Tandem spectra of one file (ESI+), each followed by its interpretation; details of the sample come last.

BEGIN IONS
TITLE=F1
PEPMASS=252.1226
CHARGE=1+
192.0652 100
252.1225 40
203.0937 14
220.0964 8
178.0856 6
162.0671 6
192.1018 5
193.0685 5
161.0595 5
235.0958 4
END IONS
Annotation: The ion is C13H18NO4+. Elutes at 62 s.
Peak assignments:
- 252.1225: C13H18NO4+ precursor
- 235.0958: C13H15O4+ (NH3 lost)
- 220.0964: C12H14NO3+ (CH4O lost)
- 203.0937: C12H13NO2+•
- 192.1018: C11H14NO2+ (C2H4O2 lost)
- 192.0652: C10H10NO3+ (C3H8O lost)
- 178.0856: C10H12NO2+ (C3H6O2 lost)
- 161.0595: C10H9O2+ (C3H9NO2 lost)

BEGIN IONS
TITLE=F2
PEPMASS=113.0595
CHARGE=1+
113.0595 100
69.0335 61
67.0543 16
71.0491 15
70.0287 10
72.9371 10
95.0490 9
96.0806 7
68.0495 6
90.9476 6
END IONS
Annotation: The ion is C6H9O2+. Elutes at 65 s.
Possible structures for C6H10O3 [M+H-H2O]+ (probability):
- (Hydroxyethyl)methacrylate, C=C(C)C(=O)OCCO: 14%
- not listed: 86%
Peak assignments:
- 113.0595: C6H9O2+ precursor
- 95.0490: C6H7O+ (H2O lost)
- 71.0491: C4H7O+ (C2H2O lost)
- 69.0335: C4H5O+ (C2H4O lost)
- 67.0543: C5H7+ (CH2O2 lost)

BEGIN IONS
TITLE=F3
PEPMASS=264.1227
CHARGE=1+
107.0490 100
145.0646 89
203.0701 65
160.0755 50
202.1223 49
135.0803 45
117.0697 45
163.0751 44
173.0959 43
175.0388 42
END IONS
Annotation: Tentative composition C14H18NO4+. Elutes at 69 s.
Peak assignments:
- 203.0701: C12H11O3+ (C2H7NO lost)
- 202.1223: C13H16NO+ (CH2O3 lost)
- 175.0388: C10H7O3+ (C4H11NO lost)
- 173.0959: C12H13O+ (C2H5NO3 lost)
- 163.0751: C10H11O2+ (C4H7NO2 lost)
- 160.0755: C10H10NO+ (C4H8O3 lost)
- 145.0646: C10H9O+ (C4H9NO3 lost)
- 135.0803: C9H11O+ (C5H7NO3 lost)
- 117.0697: C9H9+ (C5H9NO4 lost)
- 107.0490: C7H7O+ (C7H11NO3 lost)

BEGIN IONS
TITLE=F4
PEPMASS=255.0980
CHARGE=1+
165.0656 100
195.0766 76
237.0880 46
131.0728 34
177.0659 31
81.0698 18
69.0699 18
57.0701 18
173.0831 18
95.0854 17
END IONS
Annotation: The ion is C11H15N2O5+. Likely class: Benzene and substituted derivatives. Elutes at 74 s.
Peak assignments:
- 195.0766: C9H11N2O3+ (C2H4O2 lost)
- 177.0659: C9H9N2O2+ (C2H6O3 lost)
- 165.0656: C8H9N2O2+ (C3H6O3 lost)
- 131.0728: C9H9N+•
- 95.0854: C7H11+ (C4H4N2O5 lost)
- 81.0698: C6H9+ (C5H6N2O5 lost)
- 69.0699: C5H9+ (C6H6N2O5 lost)
- 57.0701: C4H9+ (C7H6N2O5 lost)

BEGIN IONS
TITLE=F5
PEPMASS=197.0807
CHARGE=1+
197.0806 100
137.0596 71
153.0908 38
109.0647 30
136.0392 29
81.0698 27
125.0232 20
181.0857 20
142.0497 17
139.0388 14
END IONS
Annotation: The ion is C10H13O4+. Elutes at 75 s.
Peak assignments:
- 197.0806: C10H13O4+ precursor
- 153.0908: C9H13O2+ (CO2 lost)
- 139.0388: C7H7O3+ (C3H6O lost)
- 137.0596: C8H9O2+ (C2H4O2 lost)
- 125.0232: C6H5O3+ (C4H8O lost)
- 109.0647: C7H9O+ (C3H4O3 lost)
- 81.0698: C6H9+ (C4H4O4 lost)

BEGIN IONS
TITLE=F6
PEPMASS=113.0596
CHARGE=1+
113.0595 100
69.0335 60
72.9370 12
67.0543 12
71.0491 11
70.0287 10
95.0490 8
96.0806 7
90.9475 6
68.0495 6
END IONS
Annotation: The ion is C6H9O2+. Elutes at 76 s.
Possible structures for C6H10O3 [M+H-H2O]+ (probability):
- (Hydroxyethyl)methacrylate, C=C(C)C(=O)OCCO: 14%
- not listed: 86%
Peak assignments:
- 113.0595: C6H9O2+ precursor
- 95.0490: C6H7O+ (H2O lost)
- 71.0491: C4H7O+ (C2H2O lost)
- 69.0335: C4H5O+ (C2H4O lost)
- 67.0543: C5H7+ (CH2O2 lost)

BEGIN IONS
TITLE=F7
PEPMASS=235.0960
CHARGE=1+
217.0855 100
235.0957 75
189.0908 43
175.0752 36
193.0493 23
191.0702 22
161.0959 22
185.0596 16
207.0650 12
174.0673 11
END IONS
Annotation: The ion is C13H15O4+. Elutes at 77 s.
Peak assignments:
- 235.0957: C13H15O4+ precursor
- 217.0855: C13H13O3+ (H2O lost)
- 207.0650: C11H11O4+ (C2H4 lost)
- 193.0493: C10H9O4+ (C3H6 lost)
- 191.0702: C11H11O3+ (C2H4O lost)
- 189.0908: C12H13O2+ (CH2O2 lost)
- 185.0596: C12H9O2+ (CH6O2 lost)
- 175.0752: C11H11O2+ (C2H4O2 lost)
- 174.0673: C11H10O2+•
- 161.0959: C11H13O+ (C2H2O3 lost)

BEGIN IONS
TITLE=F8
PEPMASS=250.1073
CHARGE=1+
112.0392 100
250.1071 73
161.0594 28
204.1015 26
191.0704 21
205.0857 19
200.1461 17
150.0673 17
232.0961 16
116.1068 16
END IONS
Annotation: The ion is C13H16NO4+. Elutes at 79 s.
Peak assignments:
- 250.1071: C13H16NO4+ precursor
- 232.0961: C13H14NO3+ (H2O lost)
- 205.0857: C12H13O3+ (CH3NO lost)
- 204.1015: C12H14NO2+ (CH2O2 lost)
- 191.0704: C11H11O3+ (C2H5NO lost)
- 161.0594: C10H9O2+ (C3H7NO2 lost)
- 150.0673: C9H10O2+•
- 112.0392: C5H6NO2+ (C8H10O2 lost)

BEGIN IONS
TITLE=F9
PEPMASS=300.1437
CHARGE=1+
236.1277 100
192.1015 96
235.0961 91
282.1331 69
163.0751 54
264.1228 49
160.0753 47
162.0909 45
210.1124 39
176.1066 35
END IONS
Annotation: C14H22NO6+; most likely C14H21NO6 as [M+H]+. No structure assigned. Elutes at 79 s.
Peak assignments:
- 282.1331: C14H20NO5+ (H2O lost)
- 264.1228: C14H18NO4+ (2 H2O lost)
- 236.1277: C13H18NO3+ (CH2O2 + H2O lost)
- 235.0961: C13H15O4+ (CH7NO2 lost)
- 210.1124: C11H16NO3+ (C3H6O3 lost)
- 192.1015: C11H14NO2+ (C3H8O4 lost)
- 176.1066: C11H14NO+ (C3H8O5 lost)
- 163.0751: C10H11O2+ (C4H11NO4 lost)
- 162.0909: C10H12NO+ (C4H10O5 lost)
- 160.0753: C10H10NO+ (C4H12O5 lost)

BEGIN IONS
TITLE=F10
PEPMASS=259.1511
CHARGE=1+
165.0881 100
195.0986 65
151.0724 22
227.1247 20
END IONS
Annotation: C9H19N6O3+; most likely C9H18N6O3 as [M+H]+. No structure assigned. Likely class: Triazines. Elutes at 80 s.
Possible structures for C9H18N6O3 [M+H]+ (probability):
- COCNc1nc(NCOC)nc(NCOC)n1: 45%
- COCNc1nc(N)nc(N(COC)COC)n1: 24%
- not listed: 31%
Peak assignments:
- 227.1247: C8H15N6O2+ (CH4O lost)
- 195.0986: C7H11N6O+ (C2H8O2 lost)
- 165.0881: C6H9N6+ (C3H10O3 lost)

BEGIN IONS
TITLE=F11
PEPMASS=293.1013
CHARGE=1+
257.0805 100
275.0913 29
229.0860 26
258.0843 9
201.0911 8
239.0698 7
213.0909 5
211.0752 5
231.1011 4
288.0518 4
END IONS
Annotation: C15H16O6, [M+H]+: Altenuene or an isomer (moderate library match). COc1cc(O)c2c(c1)C1=CC(O)C(O)CC1(C)OC2=O. Elutes at 81 s.
Peak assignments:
- 275.0913: C15H15O5+ (H2O lost)
- 257.0805: C15H13O4+ (2 H2O lost)
- 239.0698: C15H11O3+ (3 H2O lost)
- 231.1011: C14H15O3+ (CH2O3 lost)
- 229.0860: C14H13O3+ (CH2O2 + H2O lost)
- 213.0909: C14H13O2+ (CH4O4 lost)
- 211.0752: C14H11O2+ (CH6O4 lost)
- 201.0911: C13H13O2+ (C2H4O4 lost)

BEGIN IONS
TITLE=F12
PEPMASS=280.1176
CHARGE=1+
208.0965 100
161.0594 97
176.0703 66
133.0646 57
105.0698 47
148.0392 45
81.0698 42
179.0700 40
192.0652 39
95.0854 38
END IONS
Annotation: The ion is C14H18NO5+. Elutes at 81 s.
Possible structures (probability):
- C=C1C(O)C2(C(=O)N1OC)C(=CCC)C=CC(=O)C2O as [M+H]+: 32%
- CCC=C1C=CC(=O)C(O)C12C(=O)N(OC)C1(C)OC21 as [M+H]+: 8%
- CC=CC1C=CC(=O)C(O)C12C(=O)N(OC)C(C)(O)C2O as [M+H-H2O]+: 4%
- not listed: 56%
Peak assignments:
- 208.0965: C11H14NO3+ (C3H4O2 lost)
- 192.0652: C10H10NO3+ (C4H8O2 lost)
- 179.0700: C10H11O3+ (C4H7NO2 lost)
- 176.0703: C10H10NO2+ (C4H8O3 lost)
- 161.0594: C10H9O2+ (C4H9NO3 lost)
- 148.0392: C8H6NO2+ (C6H12O3 lost)
- 133.0646: C9H9O+ (C5H9NO4 lost)
- 105.0698: C8H9+ (C6H9NO5 lost)
- 95.0854: C7H11+ (C7H7NO5 lost)
- 81.0698: C6H9+ (C8H9NO5 lost)

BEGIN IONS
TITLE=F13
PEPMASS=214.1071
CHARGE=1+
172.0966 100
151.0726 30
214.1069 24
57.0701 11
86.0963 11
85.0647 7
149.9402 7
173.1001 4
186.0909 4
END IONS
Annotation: The ion is C10H16NO4+. Elutes at 83 s.
Peak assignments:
- 214.1069: C10H16NO4+ precursor
- 172.0966: C8H14NO3+ (C2H2O lost)
- 85.0647: C5H9O+ (C5H7NO3 lost)
- 57.0701: C4H9+ (C6H7NO4 lost)

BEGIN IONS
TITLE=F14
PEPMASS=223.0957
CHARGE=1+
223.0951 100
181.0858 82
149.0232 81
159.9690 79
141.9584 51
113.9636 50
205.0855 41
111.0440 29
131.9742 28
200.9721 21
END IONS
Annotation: C12H15O4+; most likely C12H14O4 as [M+H]+. No structure assigned. Elutes at 83 s.
Peak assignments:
- 223.0951: C12H15O4+ precursor
- 205.0855: C12H13O3+ (H2O lost)
- 181.0858: C10H13O3+ (C2H2O lost)
- 149.0232: C8H5O3+ (C4H10O lost)
- 111.0440: C6H7O2+ (C6H8O2 lost)

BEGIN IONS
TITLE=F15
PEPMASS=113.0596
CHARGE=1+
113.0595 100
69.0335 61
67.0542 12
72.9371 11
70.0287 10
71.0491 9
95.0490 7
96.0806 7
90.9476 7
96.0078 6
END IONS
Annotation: The ion is C6H9O2+. Elutes at 87 s.
Possible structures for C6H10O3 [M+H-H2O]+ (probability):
- (Hydroxyethyl)methacrylate, C=C(C)C(=O)OCCO: 14%
- not listed: 86%
Peak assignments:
- 113.0595: C6H9O2+ precursor
- 95.0490: C6H7O+ (H2O lost)
- 71.0491: C4H7O+ (C2H2O lost)
- 69.0335: C4H5O+ (C2H4O lost)
- 67.0542: C5H7+ (CH2O2 lost)

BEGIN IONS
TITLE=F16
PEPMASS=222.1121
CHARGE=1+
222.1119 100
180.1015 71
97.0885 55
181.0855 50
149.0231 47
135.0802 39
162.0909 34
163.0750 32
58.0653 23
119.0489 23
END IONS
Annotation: The ion is C12H16NO3+. Elutes at 88 s.
Peak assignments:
- 222.1119: C12H16NO3+ precursor
- 181.0855: C10H13O3+ (C2H3N lost)
- 180.1015: C10H14NO2+ (C2H2O lost)
- 163.0750: C10H11O2+ (C2H5NO lost)
- 162.0909: C10H12NO+ (C2H4O2 lost)
- 149.0231: C8H5O3+ (C4H11N lost)
- 135.0802: C9H11O+ (C3H5NO2 lost)
- 119.0489: C8H7O+ (C4H9NO2 lost)
- 58.0653: C3H8N+ (C9H8O3 lost)

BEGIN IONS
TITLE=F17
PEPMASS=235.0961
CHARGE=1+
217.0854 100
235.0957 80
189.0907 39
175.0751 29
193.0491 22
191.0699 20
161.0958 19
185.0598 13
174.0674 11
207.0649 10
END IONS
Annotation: The ion is C13H15O4+. Elutes at 88 s.
Peak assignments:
- 235.0957: C13H15O4+ precursor
- 217.0854: C13H13O3+ (H2O lost)
- 207.0649: C11H11O4+ (C2H4 lost)
- 193.0491: C10H9O4+ (C3H6 lost)
- 191.0699: C11H11O3+ (C2H4O lost)
- 189.0907: C12H13O2+ (CH2O2 lost)
- 185.0598: C12H9O2+ (CH6O2 lost)
- 175.0751: C11H11O2+ (C2H4O2 lost)
- 174.0674: C11H10O2+•
- 161.0958: C11H13O+ (C2H2O3 lost)

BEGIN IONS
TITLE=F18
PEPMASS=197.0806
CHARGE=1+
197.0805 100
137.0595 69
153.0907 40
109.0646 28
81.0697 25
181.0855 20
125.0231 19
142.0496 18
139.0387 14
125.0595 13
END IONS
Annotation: C10H13O4+; most likely C10H12O4 as [M+H]+. No structure assigned. Elutes at 89 s.
Peak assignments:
- 197.0805: C10H13O4+ precursor
- 153.0907: C9H13O2+ (CO2 lost)
- 139.0387: C7H7O3+ (C3H6O lost)
- 137.0595: C8H9O2+ (C2H4O2 lost)
- 125.0595: C7H9O2+ (C3H4O2 lost)
- 125.0231: C6H5O3+ (C4H8O lost)
- 109.0646: C7H9O+ (C3H4O3 lost)
- 81.0697: C6H9+ (C4H4O4 lost)

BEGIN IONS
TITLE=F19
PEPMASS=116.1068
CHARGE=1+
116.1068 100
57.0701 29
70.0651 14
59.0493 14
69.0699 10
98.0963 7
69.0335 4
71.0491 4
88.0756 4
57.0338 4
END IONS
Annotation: The ion is C6H14NO+. Elutes at 89 s.
Peak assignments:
- 116.1068: C6H14NO+ precursor
- 98.0963: C6H12N+ (H2O lost)
- 88.0756: C4H10NO+ (C2H4 lost)
- 71.0491: C4H7O+ (C2H7N lost)
- 70.0651: C4H8N+ (C2H6O lost)
- 69.0699: C5H9+ (CH5NO lost)
- 59.0493: C3H7O+ (C3H7N lost)
- 57.0701: C4H9+ (C2H5NO lost)
- 57.0338: C3H5O+ (C3H9N lost)

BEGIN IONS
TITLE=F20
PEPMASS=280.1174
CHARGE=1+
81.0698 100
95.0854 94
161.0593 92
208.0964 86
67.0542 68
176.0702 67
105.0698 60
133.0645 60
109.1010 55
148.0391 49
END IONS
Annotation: The ion is C14H18NO5+. Elutes at 92 s.
Peak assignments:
- 208.0964: C11H14NO3+ (C3H4O2 lost)
- 176.0702: C10H10NO2+ (C4H8O3 lost)
- 161.0593: C10H9O2+ (C4H9NO3 lost)
- 148.0391: C8H6NO2+ (C6H12O3 lost)
- 133.0645: C9H9O+ (C5H9NO4 lost)
- 109.1010: C8H13+ (C6H5NO5 lost)
- 105.0698: C8H9+ (C6H9NO5 lost)
- 95.0854: C7H11+ (C7H7NO5 lost)
- 81.0698: C6H9+ (C8H9NO5 lost)
- 67.0542: C5H7+

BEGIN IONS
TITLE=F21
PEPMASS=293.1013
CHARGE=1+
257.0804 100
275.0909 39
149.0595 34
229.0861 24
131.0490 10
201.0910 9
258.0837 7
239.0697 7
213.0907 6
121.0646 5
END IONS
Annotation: Level 3: C15H16O6 | [M+H]+ | Altenuene or isomer | c1(O)cc(OC)cc2c1C(=O)OC1(C)CC(O)C(O)C=C21. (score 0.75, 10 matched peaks). Elutes at 92 s.
Peak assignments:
- 275.0909: C15H15O5+ (H2O lost)
- 257.0804: C15H13O4+ (2 H2O lost)
- 239.0697: C15H11O3+ (3 H2O lost)
- 229.0861: C14H13O3+ (CH2O2 + H2O lost)
- 213.0907: C14H13O2+ (CH4O4 lost)
- 201.0910: C13H13O2+ (C2H4O4 lost)

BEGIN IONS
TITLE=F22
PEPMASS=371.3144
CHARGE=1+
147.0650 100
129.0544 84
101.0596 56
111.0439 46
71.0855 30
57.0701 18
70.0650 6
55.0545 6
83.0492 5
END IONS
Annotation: [M+H]+ of Di(2-ethylhexyl) adipate (C22H42O4); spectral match. CCCCC(CC)COC(=O)CCCCC(=O)OCC(CC)CCCC. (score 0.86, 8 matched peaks). Elutes at 92 s.
Peak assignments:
- 147.0650: C6H11O4+
- 129.0544: C6H9O3+
- 111.0439: C6H7O2+
- 101.0596: C5H9O2+
- 71.0855: C5H11+
- 57.0701: C4H9+ (piece *CCCC)
- 55.0545: C4H7+

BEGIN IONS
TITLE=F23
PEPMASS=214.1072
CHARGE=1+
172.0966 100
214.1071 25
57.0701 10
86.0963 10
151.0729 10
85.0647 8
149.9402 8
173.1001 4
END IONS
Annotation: The ion is C10H16NO4+. Elutes at 93 s.
Peak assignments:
- 214.1071: C10H16NO4+ precursor
- 172.0966: C8H14NO3+ (C2H2O lost)
- 86.0963: C5H12N+ (C5H4O4 lost)
- 85.0647: C5H9O+ (C5H7NO3 lost)
- 57.0701: C4H9+ (C6H7NO4 lost)

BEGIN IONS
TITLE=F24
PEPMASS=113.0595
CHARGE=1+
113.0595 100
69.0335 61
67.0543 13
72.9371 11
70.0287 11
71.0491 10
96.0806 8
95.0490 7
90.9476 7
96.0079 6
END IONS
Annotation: The ion is C6H9O2+. Elutes at 97 s.
Possible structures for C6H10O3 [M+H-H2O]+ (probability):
- (Hydroxyethyl)methacrylate, C=C(C)C(=O)OCCO: 14%
- not listed: 86%
Peak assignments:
- 113.0595: C6H9O2+ precursor
- 95.0490: C6H7O+ (H2O lost)
- 71.0491: C4H7O+ (C2H2O lost)
- 69.0335: C4H5O+ (C2H4O lost)
- 67.0543: C5H7+ (CH2O2 lost)

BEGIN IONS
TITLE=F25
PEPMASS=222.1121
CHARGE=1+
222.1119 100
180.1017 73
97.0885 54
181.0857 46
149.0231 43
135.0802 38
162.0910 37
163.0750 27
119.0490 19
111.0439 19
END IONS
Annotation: The ion is C12H16NO3+. Elutes at 98 s.
Peak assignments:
- 222.1119: C12H16NO3+ precursor
- 181.0857: C10H13O3+ (C2H3N lost)
- 180.1017: C10H14NO2+ (C2H2O lost)
- 163.0750: C10H11O2+ (C2H5NO lost)
- 162.0910: C10H12NO+ (C2H4O2 lost)
- 149.0231: C8H5O3+ (C4H11N lost)
- 135.0802: C9H11O+ (C3H5NO2 lost)
- 119.0490: C8H7O+ (C4H9NO2 lost)
- 111.0439: C6H7O2+ (C6H9NO lost)

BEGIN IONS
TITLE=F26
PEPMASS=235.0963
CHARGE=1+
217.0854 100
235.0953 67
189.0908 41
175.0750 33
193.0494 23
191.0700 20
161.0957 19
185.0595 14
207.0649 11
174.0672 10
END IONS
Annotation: C13H15O4+; most likely C13H14O4 as [M+H]+. No structure assigned. Elutes at 98 s.
Peak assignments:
- 235.0953: C13H15O4+ precursor
- 217.0854: C13H13O3+ (H2O lost)
- 207.0649: C11H11O4+ (C2H4 lost)
- 193.0494: C10H9O4+ (C3H6 lost)
- 191.0700: C11H11O3+ (C2H4O lost)
- 189.0908: C12H13O2+ (CH2O2 lost)
- 185.0595: C12H9O2+ (CH6O2 lost)
- 175.0750: C11H11O2+ (C2H4O2 lost)
- 174.0672: C11H10O2+•
- 161.0957: C11H13O+ (C2H2O3 lost)

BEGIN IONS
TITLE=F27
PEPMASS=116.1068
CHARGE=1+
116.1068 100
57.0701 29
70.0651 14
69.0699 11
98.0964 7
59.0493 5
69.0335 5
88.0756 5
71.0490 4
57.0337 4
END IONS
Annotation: The ion is C6H14NO+. Elutes at 99 s.
Peak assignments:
- 116.1068: C6H14NO+ precursor
- 98.0964: C6H12N+ (H2O lost)
- 88.0756: C4H10NO+ (C2H4 lost)
- 71.0490: C4H7O+ (C2H7N lost)
- 70.0651: C4H8N+ (C2H6O lost)
- 69.0699: C5H9+ (CH5NO lost)
- 59.0493: C3H7O+ (C3H7N lost)
- 57.0701: C4H9+ (C2H5NO lost)
- 57.0337: C3H5O+ (C3H9N lost)

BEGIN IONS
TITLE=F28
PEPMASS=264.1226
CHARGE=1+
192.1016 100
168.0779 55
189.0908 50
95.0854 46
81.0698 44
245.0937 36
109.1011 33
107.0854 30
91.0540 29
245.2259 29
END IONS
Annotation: The ion is C14H18NO4+. Elutes at 100 s.
Peak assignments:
- 192.1016: C11H14NO2+ (C3H4O2 lost)
- 189.0908: C12H13O2+ (C2H5NO2 lost)
- 168.0779: C9H12O3+•
- 109.1011: C8H13+ (C6H5NO4 lost)
- 107.0854: C8H11+ (C6H7NO4 lost)
- 95.0854: C7H11+ (C7H7NO4 lost)
- 91.0540: C7H7+ (C7H11NO4 lost)
- 81.0698: C6H9+ (C8H9NO4 lost)

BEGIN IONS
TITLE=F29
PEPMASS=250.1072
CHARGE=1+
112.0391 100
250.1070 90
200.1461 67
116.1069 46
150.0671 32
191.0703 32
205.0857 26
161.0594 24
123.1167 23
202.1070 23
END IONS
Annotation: The ion is C13H16NO4+. Elutes at 102 s.
Peak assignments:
- 250.1070: C13H16NO4+ precursor
- 205.0857: C12H13O3+ (CH3NO lost)
- 191.0703: C11H11O3+ (C2H5NO lost)
- 161.0594: C10H9O2+ (C3H7NO2 lost)
- 150.0671: C9H10O2+•
- 112.0391: C5H6NO2+ (C8H10O2 lost)

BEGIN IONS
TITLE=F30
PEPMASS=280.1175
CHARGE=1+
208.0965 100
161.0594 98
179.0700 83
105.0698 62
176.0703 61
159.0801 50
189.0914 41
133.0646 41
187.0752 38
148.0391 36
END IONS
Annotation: The ion is C14H18NO5+. Elutes at 102 s.
Peak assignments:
- 208.0965: C11H14NO3+ (C3H4O2 lost)
- 189.0914: C12H13O2+ (C2H5NO3 lost)
- 187.0752: C12H11O2+ (C2H7NO3 lost)
- 179.0700: C10H11O3+ (C4H7NO2 lost)
- 176.0703: C10H10NO2+ (C4H8O3 lost)
- 161.0594: C10H9O2+ (C4H9NO3 lost)
- 159.0801: C11H11O+ (C3H7NO4 lost)
- 148.0391: C8H6NO2+ (C6H12O3 lost)
- 133.0646: C9H9O+ (C5H9NO4 lost)
- 105.0698: C8H9+ (C6H9NO5 lost)

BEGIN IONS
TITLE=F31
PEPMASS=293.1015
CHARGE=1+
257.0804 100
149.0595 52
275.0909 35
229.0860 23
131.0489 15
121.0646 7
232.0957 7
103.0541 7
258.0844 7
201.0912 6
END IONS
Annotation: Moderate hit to Altenuene, COc1cc(O)c2c(c1)C1=CC(O)C(O)CC1(C)OC2=O; C15H16O6 as [M+H]+. The formula is firmer than the structure. Compound class: Organoheterocyclic compounds / Benzopyrans. Elutes at 102 s.
Peak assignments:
- 275.0909: C15H15O5+ (H2O lost)
- 257.0804: C15H13O4+ (2 H2O lost)
- 229.0860: C14H13O3+ (CH2O2 + H2O lost)
- 201.0912: C13H13O2+ (C2H4O4 lost)

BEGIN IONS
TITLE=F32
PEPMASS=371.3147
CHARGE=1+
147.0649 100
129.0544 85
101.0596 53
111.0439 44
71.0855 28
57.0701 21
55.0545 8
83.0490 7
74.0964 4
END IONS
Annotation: Di(2-ethylhexyl) adipate, C22H42O4, [M+H]+, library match (level 2). SMILES CCCCC(CC)COC(=O)CCCCC(=O)OCC(CC)CCCC. Belongs to Fatty Acyls. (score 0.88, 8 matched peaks). Elutes at 103 s.
Peak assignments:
- 147.0649: C6H11O4+
- 129.0544: C6H9O3+
- 111.0439: C6H7O2+
- 101.0596: C5H9O2+
- 71.0855: C5H11+
- 57.0701: C4H9+ (piece *CCCC)
- 55.0545: C4H7+

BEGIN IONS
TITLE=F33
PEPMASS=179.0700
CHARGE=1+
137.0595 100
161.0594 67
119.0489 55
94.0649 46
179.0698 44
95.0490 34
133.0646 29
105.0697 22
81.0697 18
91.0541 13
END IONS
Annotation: The ion is C10H11O3+. Elutes at 103 s.
Peak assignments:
- 179.0698: C10H11O3+ precursor
- 161.0594: C10H9O2+ (H2O lost)
- 137.0595: C8H9O2+ (C2H2O lost)
- 133.0646: C9H9O+ (CH2O2 lost)
- 119.0489: C8H7O+ (C2H4O2 lost)
- 105.0697: C8H9+ (C2H2O3 lost)
- 95.0490: C6H7O+ (C4H4O2 lost)
- 91.0541: C7H7+ (C3H4O3 lost)
- 81.0697: C6H9+ (C4H2O3 lost)

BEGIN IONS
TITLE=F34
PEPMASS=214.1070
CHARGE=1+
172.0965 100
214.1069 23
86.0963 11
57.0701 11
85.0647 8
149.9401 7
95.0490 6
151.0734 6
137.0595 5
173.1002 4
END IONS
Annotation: The ion is C10H16NO4+. Elutes at 104 s.
Peak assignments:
- 214.1069: C10H16NO4+ precursor
- 172.0965: C8H14NO3+ (C2H2O lost)
- 137.0595: C8H9O2+ (C2H7NO2 lost)
- 95.0490: C6H7O+ (C4H9NO3 lost)
- 85.0647: C5H9O+ (C5H7NO3 lost)
- 57.0701: C4H9+ (C6H7NO4 lost)

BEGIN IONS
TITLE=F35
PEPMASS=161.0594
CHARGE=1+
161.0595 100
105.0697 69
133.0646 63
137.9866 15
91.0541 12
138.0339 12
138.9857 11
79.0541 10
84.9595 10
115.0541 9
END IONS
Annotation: The ion is C10H9O2+. May be an in-source fragment. Elutes at 104 s.
Peak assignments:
- 161.0595: C10H9O2+ precursor
- 133.0646: C9H9O+ (CO lost)
- 115.0541: C9H7+ (CH2O2 lost)
- 105.0697: C8H9+ (C2O2 lost)
- 91.0541: C7H7+ (C3H2O2 lost)
- 79.0541: C6H7+ (C4H2O2 lost)

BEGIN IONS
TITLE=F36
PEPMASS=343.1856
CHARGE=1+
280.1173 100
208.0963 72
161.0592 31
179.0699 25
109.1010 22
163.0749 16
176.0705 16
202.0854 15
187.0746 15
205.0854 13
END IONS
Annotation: C16H27N2O6+; most likely C16H23NO6 as [M+NH4]+. No structure assigned. Elutes at 105 s.
Peak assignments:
- 280.1173: C14H18NO5+ (C2H9NO lost)
- 208.0963: C11H14NO3+ (C5H13NO3 lost)
- 187.0746: C12H11O2+ (C4H16N2O4 lost)
- 179.0699: C10H11O3+ (C6H16N2O3 lost)
- 176.0705: C10H10NO2+ (C6H17NO4 lost)
- 163.0749: C10H11O2+ (C6H16N2O4 lost)
- 161.0592: C10H9O2+ (C6H18N2O4 lost)
- 109.1010: C8H13+

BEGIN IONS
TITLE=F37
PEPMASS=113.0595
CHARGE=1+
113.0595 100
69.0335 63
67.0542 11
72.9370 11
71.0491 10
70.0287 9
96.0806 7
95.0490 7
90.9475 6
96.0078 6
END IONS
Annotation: The ion is C6H9O2+. Elutes at 108 s.
Possible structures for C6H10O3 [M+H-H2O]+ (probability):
- (Hydroxyethyl)methacrylate, C=C(C)C(=O)OCCO: 14%
- not listed: 86%
Peak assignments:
- 113.0595: C6H9O2+ precursor
- 95.0490: C6H7O+ (H2O lost)
- 71.0491: C4H7O+ (C2H2O lost)
- 69.0335: C4H5O+ (C2H4O lost)
- 67.0542: C5H7+ (CH2O2 lost)

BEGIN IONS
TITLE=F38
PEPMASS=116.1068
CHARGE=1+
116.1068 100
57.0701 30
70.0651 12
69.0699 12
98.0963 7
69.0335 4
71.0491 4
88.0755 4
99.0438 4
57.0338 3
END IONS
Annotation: The ion is C6H14NO+. Elutes at 110 s.
Peak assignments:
- 116.1068: C6H14NO+ precursor
- 98.0963: C6H12N+ (H2O lost)
- 88.0755: C4H10NO+ (C2H4 lost)
- 71.0491: C4H7O+ (C2H7N lost)
- 70.0651: C4H8N+ (C2H6O lost)
- 69.0699: C5H9+ (CH5NO lost)
- 57.0701: C4H9+ (C2H5NO lost)
- 57.0338: C3H5O+ (C3H9N lost)

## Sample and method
Species: Alternaria
Acquired on: Q Exactive
Study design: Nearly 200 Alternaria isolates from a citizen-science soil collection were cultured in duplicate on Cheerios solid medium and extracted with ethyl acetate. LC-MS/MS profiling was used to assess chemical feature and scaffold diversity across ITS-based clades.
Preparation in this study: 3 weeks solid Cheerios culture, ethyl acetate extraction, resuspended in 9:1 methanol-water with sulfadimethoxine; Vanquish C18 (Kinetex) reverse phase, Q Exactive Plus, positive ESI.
Extract: ethyl acetate
Method: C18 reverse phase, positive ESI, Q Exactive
Material: fungal culture extract
Time: 3 weeks
Dataset: Chemical and Genetic Fungal Diversity
